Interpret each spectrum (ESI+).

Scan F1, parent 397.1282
strong (>30%): 191.070 [C11H11O3+]
medium (5-30%): 159.044 [C10H7O2+] 277.086 [C18H13O3+] 305.080 [C19H13O4+ loss of C3H8O3] 333.076 [C20H13O5+ loss of C2H8O2] 337.107 [C20H17O5+ loss of C2H4O2] 365.102 [C21H17O6+ loss of CH4O]
weak (<5%): 119.086 131.049 207.065 249.091 289.085 297.113 347.090
Composition C22H21O7+; not identified further. RT = 318 s

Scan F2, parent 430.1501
strong (>30%): 175.039 [C10H7O3+] 193.050 [C10H9O4+] 207.065 [C11H11O4+] 363.086 [C21H15O6+ loss of CH9NO2]
medium (5-30%): 147.044 [C9H7O2+] 275.070 303.065 [C19H11O4+] 307.096 [C19H15O4+] 331.060 [C20H11O5+ loss of C2H13NO3] 335.091 [C20H15O5+ loss of C2H9NO3] 381.097 [C21H17O7+ loss of CH7NO]
weak (<5%): 165.055 [C9H9O3+] 353.102 [C20H17O6+ loss of C2H7NO2] 367.118 [C21H19O6+ loss of CH5NO2]
Composition C22H24NO8+; not identified further. RT = 308 s

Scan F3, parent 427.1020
strong (>30%): 161.023 [C9H5O3+] 193.050 [C10H9O4+] 367.081 [C20H15O7+ loss of C2H4O2]
medium (5-30%): 133.029 [C8H5O2+] 165.055 [C9H9O3+] 175.039 [C10H7O3+] 207.065 [C11H11O4+] 221.044 289.049 317.044 349.071 [C20H13O6+ loss of C2H6O3] 377.066 [C21H13O7+ loss of CH6O2] 395.076 [C21H15O8+ loss of CH4O] 409.092 [C22H17O8+ loss of H2O]
Level 4: C22H19O9+. RT = 312 s

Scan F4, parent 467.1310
strong (>30%): 423.141 435.105 [C22H20NaO8+ loss of CH4O] 467.132 [C23H24NaO9+ precursor]
medium (5-30%): 201.053 [C10H10NaO3+] 229.048 [C11H10NaO4+] 260.066 [C12H13NaO5+•] 261.074 [C12H14NaO5+] 262.924 326.276 379.152 [C21H24NaO5+ loss of C2O4] 391.114
weak (<5%): 194.937 403.075 423.195
Likely formula C23H24O9 ([M+Na]+, ion C23H24NaO9+). RT = 331 s

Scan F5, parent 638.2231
strong (>30%): 177.055 [C10H9O3+] 191.070 [C11H11O3+] 209.081 [C11H13O4+]
medium (5-30%): 149.060 [C9H9O2+] 159.044 [C10H7O2+] 175.039 [C10H7O3+] 193.050 [C10H9O4+] 207.065 [C11H11O4+] 277.086 [C18H13O3+] 289.086 [C19H13O3+] 305.081 [C19H13O4+] 333.076 [C20H13O5+] 337.107 [C20H17O5+] 365.102 [C21H17O6+]
Likely formula C33H32O12 ([M+NH4]+, ion C33H36NO12+). RT = 318 s

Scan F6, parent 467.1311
strong (>30%): 423.141 [C22H24NaO7+ loss of CO2] 435.105 [C22H20NaO8+ loss of CH4O] 467.131 [C23H24NaO9+ precursor]
medium (5-30%): 229.047 [C11H10NaO4+] 260.065 [C12H13NaO5+•] 261.073 [C12H14NaO5+] 379.152 [C21H24NaO5+ loss of C2O4] 391.115 [C21H20NaO6+ loss of C2H4O3]
weak (<5%): 201.052 [C10H10NaO3+] 216.075 257.043 [C12H10NaO5+] 313.068 [C15H14NaO6+] 347.125 [C20H20NaO4+] 403.077
Likely formula C23H24O9 ([M+Na]+, ion C23H24NaO9+). RT = 314 s

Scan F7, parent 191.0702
strong (>30%): 159.044 [C10H7O2+ loss of CH4O] 191.070 [C11H11O3+ precursor]
medium (5-30%): 119.086 [C9H11+ loss of C2O3] 131.049 [C9H7O+ loss of C2H4O2]
weak (<5%): 77.039 [C6H5+] 79.055 [C6H7+] 91.055 [C7H7+] 95.050 [C6H7O+ loss of C5H4O2] 103.055 [C8H7+ loss of C3H4O3] 117.070 [C9H9+ loss of C2H2O3] 132.057 135.080 [C9H11O+ loss of C2O2] 149.060 [C9H9O2+ loss of C2H2O] 163.075 [C10H11O2+ loss of CO]
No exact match. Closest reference: Sinapyl alcohol, COc1cc(C=CCO)cc(OC)c1O ([M+H-H2O]+ 193.0859), shifted by -2.0157 (-H2). Ion formula C11H11O3+. The formula is firmer than the structure. Co-elutes with F1, which gives this ion as a fragment: possibly formed in the source. RT = 321 s

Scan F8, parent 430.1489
strong (>30%): 175.039 [C10H7O3+] 207.065 [C11H11O4+]
medium (5-30%): 147.044 [C9H7O2+] 192.074 192.102 [C11H14NO2+] 193.050 [C10H9O4+] 205.050 [C11H9O4+] 206.057 [C11H10O4+•] 208.064 303.065 [C19H11O4+] 335.091 363.087 [C21H15O6+ loss of CH9NO2] 381.096
weak (<5%): 353.102 [C20H17O6+ loss of C2H7NO2]
Composition C22H24NO8+; not identified further. RT = 314 s

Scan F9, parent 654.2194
strong (>30%): 207.065 [C11H11O4+]
medium (5-30%): 147.044 [C9H7O2+] 175.039 [C10H7O3+] 193.050 [C10H9O4+] 335.092 [C20H15O5+] 349.068 363.085 381.097 [C21H17O7+]
weak (<5%): 165.054 193.854 244.725 595.872
Likely formula C33H32O13 ([M+NH4]+, ion C33H36NO13+). RT = 312 s

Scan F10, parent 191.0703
strong (>30%): 159.044 [C10H7O2+ loss of CH4O] 191.070 [C11H11O3+ precursor]
medium (5-30%): 103.055 [C8H7+ loss of C3H4O3] 119.086 [C9H11+ loss of C2O3] 131.049 [C9H7O+ loss of C2H4O2]
weak (<5%): 77.039 [C6H5+] 79.055 [C6H7+] 91.055 [C7H7+] 95.050 [C6H7O+ loss of C5H4O2] 117.070 [C9H9+ loss of C2H2O3] 132.057 135.080 [C9H11O+ loss of C2O2] 149.060 [C9H9O2+ loss of C2H2O] 163.075 [C10H11O2+ loss of CO]
Level 3: related to the [M+H-H2O]+ ion of Sinapyl alcohol, COc1cc(C=CCO)cc(OC)c1O, with -H2 (-2.0157 Da). Ion formula C11H11O3+. The scaffold is a hypothesis. RT = 310 s

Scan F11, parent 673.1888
strong (>30%): 229.047 [C11H10NaO4+] 259.058 [C12H12NaO5+] 673.189 [C34H34NaO13+ precursor]
medium (5-30%): 231.027 [C10H8NaO5+] 243.064 [C12H12NaO4+] 245.042 [C11H10NaO5+] 260.065 [C12H13NaO5+•] 313.273 314.277 391.114 435.104 466.124 [C23H23NaO9+•] 467.131 641.161
Likely formula C34H34O13 ([M+Na]+, ion C34H34NaO13+). RT = 333 s

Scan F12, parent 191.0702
strong (>30%): 159.044 [C10H7O2+ loss of CH4O] 191.070 [C11H11O3+ precursor]
medium (5-30%): 103.055 [C8H7+ loss of C3H4O3] 119.086 [C9H11+ loss of C2O3] 131.049 [C9H7O+ loss of C2H4O2]
weak (<5%): 77.039 [C6H5+] 79.055 [C6H7+] 91.055 [C7H7+] 95.050 [C6H7O+ loss of C5H4O2] 117.070 [C9H9+ loss of C2H2O3] 132.057 135.080 [C9H11O+ loss of C2O2] 149.060 [C9H9O2+ loss of C2H2O] 163.075 [C10H11O2+ loss of CO]
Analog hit: Sinapyl alcohol | COc1cc(C=CCO)cc(OC)c1O | [M+H-H2O]+ | delta -2.0157 | -H2. Ion formula C11H11O3+. Treat the relationship as a lead only. RT = 333 s

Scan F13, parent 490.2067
strong (>30%): 207.065 [C11H11O4+]
medium (5-30%): 147.044 [C9H7O2+] 175.039 [C10H7O3+] 193.050 [C10H9O4+]
weak (<5%): 165.055 179.070 363.086
Ion formula probably C25H32NO9+. RT = 310 s

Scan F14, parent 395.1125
strong (>30%): 247.075 [C17H11O2+] 275.070 [C18H11O3+] 303.065 [C19H11O4+ loss of C3H8O3] 307.096 [C19H15O4+ loss of C3H4O3] 331.060 [C20H11O5+ loss of C2H8O2] 335.091 [C20H15O5+ loss of C2H4O2] 363.086 [C21H15O6+ loss of CH4O]
medium (5-30%): 191.070 [C11H11O3+] 191.086 [C15H11+] 219.080 [C16H11O+] 279.102 [C18H15O3+] 293.081 [C18H13O4+] 323.128 [C20H19O4+ loss of C2O3] 367.117
Composition C22H19O7+; not identified further. RT = 307 s

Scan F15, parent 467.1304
strong (>30%): 423.142 [C22H24NaO7+ loss of CO2] 435.105 [C22H20NaO8+ loss of CH4O] 467.131 [C23H24NaO9+ precursor]
medium (5-30%): 229.047 [C11H10NaO4+] 261.073 [C12H14NaO5+] 379.152 [C21H24NaO5+ loss of C2O4] 391.115 [C21H20NaO6+ loss of C2H4O3]
weak (<5%): 201.052 [C10H10NaO3+] 216.075 217.084 [C11H14NaO3+] 260.066 [C12H13NaO5+•] 262.923 347.126 [C20H20NaO4+] 359.089 [C20H16NaO5+]
Likely formula C23H24O9 ([M+Na]+, ion C23H24NaO9+). RT = 319 s

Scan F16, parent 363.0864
strong (>30%): 275.070 [C18H11O3+ loss of C3H4O3] 303.065 [C19H11O4+ loss of C2H4O2] 363.085 [C21H15O6+ precursor]
medium (5-30%): 90.977 158.964 191.086 [C15H11+] 219.080 [C16H11O+] 247.076 [C17H11O2+] 307.098 [C19H15O4+ loss of C2O2] 331.060 [C20H11O5+ loss of CH4O] 335.093 [C20H15O5+ loss of CO]
weak (<5%): 226.951 275.097 293.081
Ion formula probably C21H15O6+. RT = 321 s

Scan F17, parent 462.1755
strong (>30%): 207.065 [C11H11O4+]
medium (5-30%): 147.044 [C9H7O2+] 175.039 [C10H7O3+] 193.050 [C10H9O4+]
weak (<5%): 91.055 165.054 179.070 303.065 363.086
Ion formula probably C23H28NO9+. RT = 315 s

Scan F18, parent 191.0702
strong (>30%): 159.044 [C10H7O2+ loss of CH4O] 191.070 [C11H11O3+ precursor]
medium (5-30%): 119.086 [C9H11+ loss of C2O3] 131.049 [C9H7O+ loss of C2H4O2]
weak (<5%): 77.039 [C6H5+] 79.055 [C6H7+] 91.055 [C7H7+] 95.050 [C6H7O+ loss of C5H4O2] 103.055 [C8H7+ loss of C3H4O3] 107.050 [C7H7O+ loss of C4H4O2] 132.057 135.080 [C9H11O+ loss of C2O2] 149.060 [C9H9O2+ loss of C2H2O] 163.075 [C10H11O2+ loss of CO]
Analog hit: Sinapyl alcohol | COc1cc(C=CCO)cc(OC)c1O | [M+H-H2O]+ | delta -2.0157 | -H2. Ion formula C11H11O3+. The link is tentative. RT = 327 s

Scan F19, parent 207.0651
strong (>30%): 147.044 [C9H7O2+ loss of C2H4O2] 175.039 [C10H7O3+ loss of CH4O] 193.050 [C10H9O4+ loss of CH2] 207.065 [C11H11O4+ precursor]
medium (5-30%): 91.055 [C7H7+] 119.049 [C8H7O+ loss of C3H4O3] 129.034 [C9H5O+ loss of C2H6O3] 165.055 [C9H9O3+ loss of C2H2O]
weak (<5%): 103.055 151.076 179.070
Composition C11H11O4+; not identified further. RT = 304 s

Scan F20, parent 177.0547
strong (>30%): 93.070 [C7H9+ loss of C3O3] 149.060 [C9H9O2+ loss of CO] 177.055 [C10H9O3+ precursor]
medium (5-30%): 91.055 [C7H7+ loss of C3H2O3] 95.050 [C6H7O+ loss of C4H2O2] 121.065 [C8H9O+ loss of C2O2]
weak (<5%): 77.039 79.055 103.054 105.070 128.951 131.049 134.037 159.044
Composition C10H9O3+; not identified further. Likely class: Benzofurans. RT = 313 s

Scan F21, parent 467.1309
strong (>30%): 423.141 [C22H24NaO7+ loss of CO2] 435.105 [C22H20NaO8+ loss of CH4O] 467.131 [C23H24NaO9+ precursor]
medium (5-30%): 229.047 [C11H10NaO4+] 261.073 [C12H14NaO5+] 379.151 [C21H24NaO5+ loss of C2O4] 391.115 [C21H20NaO6+ loss of C2H4O3]
weak (<5%): 201.052 [C10H10NaO3+] 216.075 257.043 [C12H10NaO5+] 260.066 [C12H13NaO5+•] 313.069 [C15H14NaO6+] 347.124 403.079
Likely formula C23H24O9 ([M+Na]+, ion C23H24NaO9+). RT = 308 s

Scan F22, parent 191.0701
strong (>30%): 159.044 [C10H7O2+ loss of CH4O] 191.070 [C11H11O3+ precursor]
medium (5-30%): 103.055 [C8H7+ loss of C3H4O3] 119.086 [C9H11+ loss of C2O3] 131.049 [C9H7O+ loss of C2H4O2]
weak (<5%): 77.039 [C6H5+] 79.055 [C6H7+] 91.055 [C7H7+] 95.050 [C6H7O+ loss of C5H4O2] 117.070 [C9H9+ loss of C2H2O3] 132.057 135.081 [C9H11O+ loss of C2O2] 149.060 [C9H9O2+ loss of C2H2O] 163.075 [C10H11O2+ loss of CO]
Level 3: related to the [M+H-H2O]+ ion of Sinapyl alcohol, COc1cc(C=CCO)cc(OC)c1O, with -H2 (-2.0157 Da). Ion formula C11H11O3+. Treat the relationship as a lead only. RT = 315 s

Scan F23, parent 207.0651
strong (>30%): 147.044 [C9H7O2+ loss of C2H4O2] 165.055 [C9H9O3+ loss of C2H2O] 175.039 [C10H7O3+ loss of CH4O] 193.050 [C10H9O4+ loss of CH2] 207.065 [C11H11O4+ precursor]
medium (5-30%): 91.055 [C7H7+] 119.049 [C8H7O+ loss of C3H4O3]
weak (<5%): 103.055 115.964 129.033 151.075 179.070
Composition C11H11O4+; not identified further. RT = 322 s

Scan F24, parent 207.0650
strong (>30%): 147.044 [C9H7O2+ loss of C2H4O2] 165.055 [C9H9O3+ loss of C2H2O] 175.039 [C10H7O3+ loss of CH4O] 193.050 [C10H9O4+ loss of CH2] 207.065 [C11H11O4+ precursor]
medium (5-30%): 91.055 [C7H7+] 119.049 [C8H7O+ loss of C3H4O3]
weak (<5%): 115.964 129.034 151.075 161.060 179.070 [C10H11O3+ loss of CO]
Composition C11H11O4+; not identified further. RT = 328 s

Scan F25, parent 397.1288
strong (>30%): 191.070 [C11H11O3+] 365.102 [C21H17O6+ loss of CH4O]
medium (5-30%): 159.044 [C10H7O2+] 175.039 [C10H7O3+] 189.055 [C11H9O3+] 193.050 [C10H9O4+] 207.065 [C11H11O4+] 249.091 [C17H13O2+] 277.086 [C18H13O3+] 305.080 [C19H13O4+ loss of C3H8O3] 319.096 333.075 [C20H13O5+ loss of C2H8O2] 337.107 [C20H17O5+ loss of C2H4O2] 347.092 [C21H15O5+ loss of CH6O2]
Composition C22H21O7+; not identified further. RT = 312 s.
Candidates for C22H20O7 [M+H]+, with the chance of each: Preussomerin YT2, COC1CCC23Oc4cccc5c4C(Oc4ccc(O)c1c42)(O3)C(OC)CC5=O (13%); COC(=O)C1=COC2OC3C(=Cc4ccc(C)c(OC)c4)C(=O)OC34C=CC1C24 (3%); none of these (84%)

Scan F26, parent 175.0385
strong (>30%): 91.055 [C7H7+ loss of C3O3] 119.049 [C8H7O+ loss of C2O2] 147.044 [C9H7O2+ loss of CO]
medium (5-30%): 165.055
weak (<5%): 129.034 175.039 [C10H7O3+ precursor]
Composition C10H7O3+; not identified further. RT = 306 s

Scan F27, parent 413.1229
strong (>30%): 175.039 [C10H7O3+] 193.049 [C10H9O4+] 207.065 [C11H11O4+]
medium (5-30%): 147.044 [C9H7O2+] 165.055 [C9H9O3+] 303.065 [C19H11O4+] 363.086 [C21H15O6+ loss of CH6O2]
weak (<5%): 91.055 119.049 129.034 179.070 275.070 [C18H11O3+] 331.060 335.091
Ion formula probably C22H21O8+. RT = 305 s

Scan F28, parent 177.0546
strong (>30%): 93.070 [C7H9+ loss of C3O3] 149.060 [C9H9O2+ loss of CO] 177.055 [C10H9O3+ precursor]
medium (5-30%): 91.055 [C7H7+ loss of C3H2O3] 95.050 [C6H7O+ loss of C4H2O2] 105.070 [C8H9+ loss of C2O3] 121.065 [C8H9O+ loss of C2O2]
weak (<5%): 79.055 103.055 128.951 131.049 135.945 149.024 159.044
Composition C10H9O3+; not identified further. RT = 319 s

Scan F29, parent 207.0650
strong (>30%): 147.044 [C9H7O2+ loss of C2H4O2] 175.039 [C10H7O3+ loss of CH4O] 193.050 [C10H9O4+ loss of CH2] 207.065 [C11H11O4+ precursor]
medium (5-30%): 91.055 [C7H7+] 119.049 [C8H7O+ loss of C3H4O3] 165.055 [C9H9O3+ loss of C2H2O]
weak (<5%): 103.054 129.033 151.075 179.070
Composition C11H11O4+; not identified further. RT = 310 s

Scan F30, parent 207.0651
strong (>30%): 147.044 [C9H7O2+ loss of C2H4O2] 165.055 [C9H9O3+ loss of C2H2O] 175.039 [C10H7O3+ loss of CH4O] 193.050 [C10H9O4+ loss of CH2] 207.065 [C11H11O4+ precursor]
medium (5-30%): 91.055 [C7H7+] 119.049 [C8H7O+ loss of C3H4O3]
weak (<5%): 115.964 129.034 151.075 179.070 [C10H11O3+ loss of CO]
Composition C11H11O4+; not identified further. RT = 316 s

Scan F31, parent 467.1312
strong (>30%): 435.105 [C22H20NaO8+ loss of CH4O] 467.131 [C23H24NaO9+ precursor]
medium (5-30%): 229.047 [C11H10NaO4+] 260.066 [C12H13NaO5+•] 261.074 [C12H14NaO5+] 379.152 [C21H24NaO5+ loss of C2O4] 391.114 423.141 [C22H24NaO7+ loss of CO2]
weak (<5%): 194.936 201.052 [C10H10NaO3+] 216.076 262.923 347.123 403.079
Likely formula C23H24O9 ([M+Na]+, ion C23H24NaO9+). RT = 325 s

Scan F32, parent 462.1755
strong (>30%): 175.039 [C10H7O3+] 207.065 [C11H11O4+]
medium (5-30%): 147.044 [C9H7O2+] 193.050 [C10H9O4+]
weak (<5%): 165.055 179.070 303.065 363.086
Ion formula probably C23H28NO9+. RT = 309 s

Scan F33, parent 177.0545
strong (>30%): 93.070 [C7H9+ loss of C3O3] 149.060 [C9H9O2+ loss of CO] 177.054 [C10H9O3+ precursor]
medium (5-30%): 91.055 [C7H7+ loss of C3H2O3] 95.050 [C6H7O+ loss of C4H2O2] 105.070 [C8H9+ loss of C2O3] 121.065 [C8H9O+ loss of C2O2]
weak (<5%): 77.039 79.055 103.055 [C8H7+ loss of C2H2O3] 107.050 128.951 131.049 159.044
Composition C10H9O3+; not identified further. Likely class: Benzofurans. May be an in-source fragment. RT = 330 s

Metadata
Organism or sample type: Stachytarpheta cayennensis
Instrument: Q Exactive
Preparation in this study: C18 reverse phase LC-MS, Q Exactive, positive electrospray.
This injection: latitude and longitude as deposited: 21.64 N, 158.05 W; material: plant; method: C18 reverse phase, positive mode, Q Exactive; extract: methanol-water (4:1)
Title: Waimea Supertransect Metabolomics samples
